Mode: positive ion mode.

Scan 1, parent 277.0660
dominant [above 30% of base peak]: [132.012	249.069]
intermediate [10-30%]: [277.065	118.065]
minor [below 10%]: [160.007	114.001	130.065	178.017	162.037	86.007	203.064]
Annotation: Ion C13H13N2O3S+, likely [M+H]+ of C13H12N2O3S; structure open. Estimated probability 0.87. Retention time: 24.4 min.
Possible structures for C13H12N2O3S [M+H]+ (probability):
O=C(O)C1CSC(c2c[nH]c3ccccc23)C(=O)N1 (in silico), p=9%
O=C(O)C1CSC(=O)C(c2c[nH]c3ccccc23)N1 (in silico), p=4%
not listed, p=87%
Peaks:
m/z 277.065 C13H13N2O3S+ precursor
m/z 249.069 C12H13N2O2S+
m/z 162.037 C9H8NS+
m/z 160.007 C5H6NO3S+
m/z 132.012 C4H6NO2S+
m/z 130.065 C9H8N+
m/z 118.065 C8H8N+
m/z 114.001 C4H4NOS+

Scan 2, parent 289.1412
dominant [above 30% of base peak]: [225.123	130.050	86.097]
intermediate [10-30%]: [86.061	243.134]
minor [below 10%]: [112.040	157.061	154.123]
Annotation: Ion C12H21N2O6+, likely [M+H]+ of C12H20N2O6; structure open. Class: Carboxylic acids and derivatives. Estimated probability 0.99. Retention time: 24.4 min.
Peaks:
m/z 243.134 C11H19N2O4+
m/z 225.123 C11H17N2O3+
m/z 157.061 C6H9N2O3+
m/z 154.123 C9H16NO+
m/z 130.050 C5H8NO3+
m/z 112.040 C5H6NO2+
m/z 86.097 C5H12N+
m/z 86.061 C4H8NO+

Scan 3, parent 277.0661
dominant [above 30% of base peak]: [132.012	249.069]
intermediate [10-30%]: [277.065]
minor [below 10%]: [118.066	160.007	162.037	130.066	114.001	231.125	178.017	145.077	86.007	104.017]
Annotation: Ion C13H13N2O3S+, likely [M+H]+ of C13H12N2O3S; structure open. Estimated probability 0.87. Retention time: 24.4 min.
Possible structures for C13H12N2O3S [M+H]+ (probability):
O=C(O)C1CSC(c2c[nH]c3ccccc23)C(=O)N1 (in silico), p=9%
O=C(O)C1CSC(=O)C(c2c[nH]c3ccccc23)N1 (in silico), p=4%
not listed, p=87%
Peaks:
m/z 277.065 C13H13N2O3S+ precursor
m/z 249.069 C12H13N2O2S+
m/z 162.037 C9H8NS+
m/z 160.007 C5H6NO3S+
m/z 132.012 C4H6NO2S+
m/z 130.066 C9H8N+
m/z 118.066 C8H8N+
m/z 114.001 C4H4NOS+

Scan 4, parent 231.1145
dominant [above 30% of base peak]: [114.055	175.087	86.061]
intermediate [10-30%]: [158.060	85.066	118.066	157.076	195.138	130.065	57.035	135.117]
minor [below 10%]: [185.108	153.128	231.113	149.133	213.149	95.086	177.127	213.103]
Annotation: Ion formula C13H15N2O2+; adduct and structure open. Estimated probability 1.00. Retention time: 24.4 min.
Peaks:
m/z 231.113 C13H15N2O2+ precursor
m/z 185.108 C12H13N2+
m/z 175.087 C10H11N2O+
m/z 158.060 C10H8NO+
m/z 157.076 C10H9N2+
m/z 135.117 C10H15+
m/z 130.065 C9H8N+
m/z 118.066 C8H8N+
m/z 114.055 C5H8NO2+
m/z 95.086 C7H11+
m/z 86.061 C4H8NO+
m/z 85.066 C5H9O+
m/z 57.035 C3H5O+

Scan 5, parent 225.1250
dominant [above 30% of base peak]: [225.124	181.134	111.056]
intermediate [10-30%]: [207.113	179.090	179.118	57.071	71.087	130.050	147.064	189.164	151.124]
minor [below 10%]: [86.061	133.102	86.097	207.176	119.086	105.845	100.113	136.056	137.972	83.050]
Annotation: Ion formula C11H17N2O3+; adduct and structure open. Estimated probability 0.91. Retention time: 24.4 min.
Peaks:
m/z 225.124 C11H17N2O3+ precursor
m/z 207.113 C11H15N2O2+
m/z 181.134 C10H17N2O+
m/z 179.118 C10H15N2O+
m/z 151.124 C9H15N2+
m/z 133.102 C10H13+
m/z 130.050 C5H8NO3+
m/z 119.086 C9H11+
m/z 111.056 C5H7N2O+
m/z 100.113 C6H14N+
m/z 86.097 C5H12N+
m/z 86.061 C4H8NO+
m/z 83.050 C5H7O+
m/z 71.087 C5H11+
m/z 57.071 C4H9+

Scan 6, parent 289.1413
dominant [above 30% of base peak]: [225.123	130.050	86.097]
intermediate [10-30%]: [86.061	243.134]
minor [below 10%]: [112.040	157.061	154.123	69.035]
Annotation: Ion C12H21N2O6+, likely [M+H]+ of C12H20N2O6; structure open. Estimated probability 0.99. Retention time: 24.4 min.
Peaks:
m/z 243.134 C11H19N2O4+
m/z 225.123 C11H17N2O3+
m/z 157.061 C6H9N2O3+
m/z 154.123 C9H16NO+
m/z 130.050 C5H8NO3+
m/z 112.040 C5H6NO2+
m/z 86.097 C5H12N+
m/z 86.061 C4H8NO+

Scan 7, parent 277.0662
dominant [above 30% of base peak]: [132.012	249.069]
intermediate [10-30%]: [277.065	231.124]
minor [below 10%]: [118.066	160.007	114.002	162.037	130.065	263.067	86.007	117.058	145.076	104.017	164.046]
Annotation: Ion C13H13N2O3S+, likely [M+H]+ of C13H12N2O3S; structure open. Estimated probability 0.87. Retention time: 24.4 min.
Possible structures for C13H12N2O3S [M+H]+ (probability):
O=C(O)C1CSC(c2c[nH]c3ccccc23)C(=O)N1 (in silico), p=9%
O=C(O)C1CSC(=O)C(c2c[nH]c3ccccc23)N1 (in silico), p=4%
not listed, p=87%
Peaks:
m/z 277.065 C13H13N2O3S+ precursor
m/z 249.069 C12H13N2O2S+
m/z 162.037 C9H8NS+
m/z 160.007 C5H6NO3S+
m/z 145.076 C9H9N2+
m/z 132.012 C4H6NO2S+
m/z 130.065 C9H8N+
m/z 118.066 C8H8N+
m/z 114.002 C4H4NOS+
m/z 104.017 C3H6NOS+
m/z 86.007 C3H4NS+

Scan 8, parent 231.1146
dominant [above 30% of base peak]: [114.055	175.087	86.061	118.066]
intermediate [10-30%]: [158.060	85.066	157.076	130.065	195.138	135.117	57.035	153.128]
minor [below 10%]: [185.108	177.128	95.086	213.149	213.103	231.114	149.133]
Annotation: Ion formula C13H15N2O2+; adduct and structure open. Estimated probability 0.96. Retention time: 24.4 min.
Peaks:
m/z 231.114 C13H15N2O2+ precursor
m/z 213.103 C13H13N2O+
m/z 185.108 C12H13N2+
m/z 175.087 C10H11N2O+
m/z 158.060 C10H8NO+
m/z 157.076 C10H9N2+
m/z 135.117 C10H15+
m/z 130.065 C9H8N+
m/z 118.066 C8H8N+
m/z 114.055 C5H8NO2+
m/z 95.086 C7H11+
m/z 86.061 C4H8NO+
m/z 85.066 C5H9O+

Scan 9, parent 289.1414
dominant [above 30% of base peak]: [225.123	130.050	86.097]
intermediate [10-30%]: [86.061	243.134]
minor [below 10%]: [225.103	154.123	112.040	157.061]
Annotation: Ion C12H21N2O6+, likely [M+H]+ of C12H20N2O6; structure open. Class: Carboxylic acids and derivatives. Estimated probability 0.99. Retention time: 24.4 min.
Peaks:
m/z 243.134 C11H19N2O4+
m/z 225.123 C11H17N2O3+
m/z 157.061 C6H9N2O3+
m/z 154.123 C9H16NO+
m/z 130.050 C5H8NO3+
m/z 112.040 C5H6NO2+
m/z 86.097 C5H12N+
m/z 86.061 C4H8NO+

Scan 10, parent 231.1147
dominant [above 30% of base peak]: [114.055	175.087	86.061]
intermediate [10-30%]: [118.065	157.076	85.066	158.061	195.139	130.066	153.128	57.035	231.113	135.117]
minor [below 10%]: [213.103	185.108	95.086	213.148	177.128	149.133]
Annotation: Ion formula C13H15N2O2+; adduct and structure open. Estimated probability 0.96. Retention time: 24.4 min.
Peaks:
m/z 231.113 C13H15N2O2+ precursor
m/z 213.103 C13H13N2O+
m/z 185.108 C12H13N2+
m/z 175.087 C10H11N2O+
m/z 158.061 C10H8NO+
m/z 157.076 C10H9N2+
m/z 135.117 C10H15+
m/z 130.066 C9H8N+
m/z 118.065 C8H8N+
m/z 114.055 C5H8NO2+
m/z 95.086 C7H11+
m/z 86.061 C4H8NO+
m/z 85.066 C5H9O+
m/z 57.035 C3H5O+

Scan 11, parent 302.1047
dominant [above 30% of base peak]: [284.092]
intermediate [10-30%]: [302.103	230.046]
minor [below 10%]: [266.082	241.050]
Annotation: Tentative composition C16H16NO5+. Estimated probability 0.57. Retention time: 24.4 min.
Peaks:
m/z 302.103 C16H16NO5+ precursor
m/z 284.092 C16H14NO4+
m/z 266.082 C16H12NO3+
m/z 241.050 C14H9O4+
m/z 230.046 C12H8NO4+

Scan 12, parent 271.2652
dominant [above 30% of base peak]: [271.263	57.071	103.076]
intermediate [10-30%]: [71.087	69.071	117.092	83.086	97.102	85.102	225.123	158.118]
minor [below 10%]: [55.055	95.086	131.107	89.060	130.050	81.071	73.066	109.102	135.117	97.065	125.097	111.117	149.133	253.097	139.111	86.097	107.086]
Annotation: Ion C17H35O2+, likely [M+H]+ of C17H34O2; structure open. Estimated probability 0.98. Retention time: 24.4 min.
Possible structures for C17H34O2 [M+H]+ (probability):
Methyl hexadecanoate, CCCCCCCCCCCCCCCC(=O)OC, p=38%
not listed, p=62%
Peaks:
m/z 271.263 C17H35O2+ precursor
m/z 149.133 C11H17+
m/z 139.111 C9H15O+
m/z 135.117 C10H15+
m/z 131.107 C7H15O2+
m/z 125.097 C8H13O+
m/z 117.092 C6H13O2+
m/z 111.117 C8H15+
m/z 109.102 C8H13+
m/z 107.086 C8H11+
m/z 103.076 C5H11O2+
m/z 97.102 C7H13+
m/z 97.065 C6H9O+
m/z 95.086 C7H11+
m/z 85.102 C6H13+
m/z 83.086 C6H11+
m/z 81.071 C6H9+
m/z 73.066 C4H9O+
m/z 71.087 C5H11+
m/z 69.071 C5H9+
m/z 57.071 C4H9+
m/z 55.055 C4H7+

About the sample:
Source: Streptomyces coelicolor
MS platform: Diones UltiMate 3000
Preparation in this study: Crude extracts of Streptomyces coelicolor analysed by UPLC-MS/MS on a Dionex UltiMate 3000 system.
Title: Streptomyces data August 2019
Keywords: Streptomyces
